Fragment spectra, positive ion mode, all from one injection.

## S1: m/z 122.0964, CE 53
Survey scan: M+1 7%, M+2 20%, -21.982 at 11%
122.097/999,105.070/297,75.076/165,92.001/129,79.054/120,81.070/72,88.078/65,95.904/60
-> Ion formula C8H12N+; adduct and structure open. Estimated probability 1.00. It comes off at 6.0 min.
Assigned peaks: 79.054: C6H7+ | 81.070: C6H9+ | 105.070: C8H9+ | 122.097: C8H12N+ (precursor)

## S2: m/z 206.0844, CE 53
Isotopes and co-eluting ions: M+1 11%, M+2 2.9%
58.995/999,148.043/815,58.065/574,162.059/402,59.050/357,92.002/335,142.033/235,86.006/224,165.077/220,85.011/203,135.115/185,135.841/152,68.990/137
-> Ion formula C8H16NO3S+; adduct and structure open. Class: Carboxylic acids and derivatives. Estimated probability 1.00. It comes off at 6.0 min.
Assigned peaks: 58.065: C3H8N+ | 58.995: C2H3S+ | 59.050: C3H7O+ | 85.011: C4H5S+ | 86.006: C3H4NS+ | 142.033: C6H8NOS+ | 148.043: C5H10NO2S+ | 162.059: C6H12NO2S+

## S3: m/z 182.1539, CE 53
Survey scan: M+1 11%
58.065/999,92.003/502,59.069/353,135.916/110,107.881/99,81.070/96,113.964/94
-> Ion formula C11H20NO+; adduct and structure open. Estimated probability 0.98. It comes off at 6.0 min.
Assigned peaks: 58.065: C3H8N+ | 81.070: C6H9+

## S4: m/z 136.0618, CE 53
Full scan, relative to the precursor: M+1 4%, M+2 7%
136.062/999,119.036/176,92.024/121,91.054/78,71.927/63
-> Ion formula C5H6N5+; adduct and structure open. Class: Imidazopyrimidines. Estimated probability 1.00. It comes off at 6.0 min.
Assigned peaks: 92.024: C4H2N3+ | 119.036: C5H3N4+ | 136.062: C5H6N5+ (precursor)

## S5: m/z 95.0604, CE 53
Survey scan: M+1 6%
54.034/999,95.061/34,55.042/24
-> Ion formula C5H7N2+; adduct and structure open. Estimated probability 1.00. It comes off at 6.1 min.
Assigned peaks: 54.034: C3H4N+ | 95.061: C5H7N2+ (precursor)

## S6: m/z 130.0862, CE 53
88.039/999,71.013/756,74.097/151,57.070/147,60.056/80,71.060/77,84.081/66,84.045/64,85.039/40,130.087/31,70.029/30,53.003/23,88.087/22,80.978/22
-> Likely formula C6H11NO2 ([M+H]+, ion C6H12NO2+). Estimated probability 0.94. It comes off at 6.2 min.
Candidates for C6H11NO2 [M+H]+, with the chance of each: 9% CC(C)NC(=O)C=CO (in silico) | 3% 3-propoxyprop-2-enamide, CCCOC=CC(N)=O | 3% 3-hydroxy-N-propylprop-2-enamide, CCCNC(=O)C=CO | 85% other
Assigned peaks: 57.070: C4H9+ | 71.013: C3H3O2+ | 74.097: C4H12N+ | 84.045: C4H6NO+ | 84.081: C5H10N+ | 88.039: C3H6NO2+ | 130.087: C6H12NO2+ (precursor)

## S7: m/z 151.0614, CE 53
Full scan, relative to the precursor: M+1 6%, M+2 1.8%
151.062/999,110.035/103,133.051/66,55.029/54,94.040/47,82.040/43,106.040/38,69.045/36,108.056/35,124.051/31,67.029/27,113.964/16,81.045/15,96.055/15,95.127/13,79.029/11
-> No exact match. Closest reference: Hypoxanthine, O=c1[nH]cnc2[nH]cnc12 ([M+H]+ 137.0458), shifted by +14.0157 (+CH2). Formula C6H6N4O, [M+H]+. Treat the relationship as a lead only. It comes off at 6.2 min.
Assigned peaks: 55.029: C2H3N2+ | 67.029: C3H3N2+ | 69.045: C3H5N2+ | 79.029: C4H3N2+ | 81.045: C4H5N2+ | 82.040: C3H4N3+ | 94.040: C4H4N3+ | 96.055: C4H6N3+ | 106.040: C5H4N3+ | 108.056: C5H6N3+ | 110.035: C4H4N3O+ | 124.051: C5H6N3O+ | 133.051: C6H5N4+ | 151.062: C6H7N4O+ (precursor)

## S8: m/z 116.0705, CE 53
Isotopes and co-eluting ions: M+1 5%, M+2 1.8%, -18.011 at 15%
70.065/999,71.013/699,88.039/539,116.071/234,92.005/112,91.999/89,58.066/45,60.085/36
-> Likely formula C5H9NO2 ([M+H]+, ion C5H10NO2+). Class: Carboxylic acids and derivatives. Estimated probability 0.87. It comes off at 6.2 min.
Candidates for C5H9NO2 [M+H]+, with the chance of each: 41% Proline, O=C(O)C1CCCN1 | 59% other
Assigned peaks: 58.066: C3H8N+ | 70.065: C4H8N+ | 71.013: C3H3O2+ | 88.039: C3H6NO2+ | 116.071: C5H10NO2+ (precursor)

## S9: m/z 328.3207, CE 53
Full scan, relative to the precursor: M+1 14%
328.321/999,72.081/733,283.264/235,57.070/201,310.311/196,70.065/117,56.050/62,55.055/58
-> Likely formula C20H41NO2 ([M+H]+, ion C20H42NO2+). Class: Fatty Acyls. Estimated probability 0.94. It comes off at 6.3 min.
Candidates for C20H41NO2 [M+H]+, with the chance of each: 16% 2-(dimethylamino)ethyl hexadecanoate, CCCCCCCCCCCCCCCC(=O)OCCN(C)C | 9% 1-(dimethylamino)ethyl hexadecanoate, CCCCCCCCCCCCCCCC(=O)OC(C)N(C)C | 75% other
Assigned peaks: 55.055: C4H7+ | 56.050: C3H6N+ | 57.070: C4H9+ | 70.065: C4H8N+ | 72.081: C4H10N+ | 283.264: C18H35O2+ | 310.311: C20H40NO+ | 328.321: C20H42NO2+ (precursor)

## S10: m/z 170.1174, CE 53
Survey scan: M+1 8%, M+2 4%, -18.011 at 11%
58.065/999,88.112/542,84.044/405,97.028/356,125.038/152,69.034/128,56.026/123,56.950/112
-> Ion formula C9H16NO2+; adduct and structure open. Estimated probability 0.99. It comes off at 6.3 min.
Assigned peaks: 58.065: C3H8N+ | 69.034: C4H5O+ | 84.044: C4H6NO+ | 88.112: C5H14N+ | 97.028: C5H5O2+

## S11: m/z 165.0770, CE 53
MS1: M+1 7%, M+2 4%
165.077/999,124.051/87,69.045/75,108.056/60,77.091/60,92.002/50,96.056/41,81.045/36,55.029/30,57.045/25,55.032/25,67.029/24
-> Ion formula C7H9N4O+; adduct and structure open. Estimated probability 0.97. It comes off at 6.4 min.
Assigned peaks: 55.029: C2H3N2+ | 57.045: C2H5N2+ | 67.029: C3H3N2+ | 69.045: C3H5N2+ | 81.045: C4H5N2+ | 96.056: C4H6N3+ | 108.056: C5H6N3+ | 124.051: C5H6N3O+ | 165.077: C7H9N4O+ (precursor)

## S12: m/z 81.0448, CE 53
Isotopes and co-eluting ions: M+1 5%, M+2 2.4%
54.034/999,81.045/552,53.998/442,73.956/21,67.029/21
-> Likely formula C4H4N2 ([M+H]+, ion C4H5N2+). Estimated probability 0.90. It comes off at 6.5 min.
Candidates for C4H4N2 [M+H]+, with the chance of each: 30% Pyrimidine, c1cncnc1 | 17% Pyrazine, c1cnccn1 | 9% Succinonitrile, N#CCCC#N | 8% Pyridazine, c1ccnnc1 | 6% cyclobut-3-ene-1,2-diimine, N=c1ccc1=N | 30% other
Assigned peaks: 54.034: C3H4N+ | 81.045: C4H5N2+ (precursor)

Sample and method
MS platform: Thermo Q Exactive Orbitrap
Preparation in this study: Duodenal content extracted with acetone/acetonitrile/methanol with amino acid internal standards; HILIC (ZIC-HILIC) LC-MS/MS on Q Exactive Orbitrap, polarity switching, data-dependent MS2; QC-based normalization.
Study design: Tests whether hypothalamic signalling changes the gut environment. Male mice received intracerebroventricular leptin or saline, and duodenal content was profiled by metabolomics four hours later.
Run type: pooled QC
Run details: treatment group: Quality Control; sample source: Quality Control; material: Duodenum
Data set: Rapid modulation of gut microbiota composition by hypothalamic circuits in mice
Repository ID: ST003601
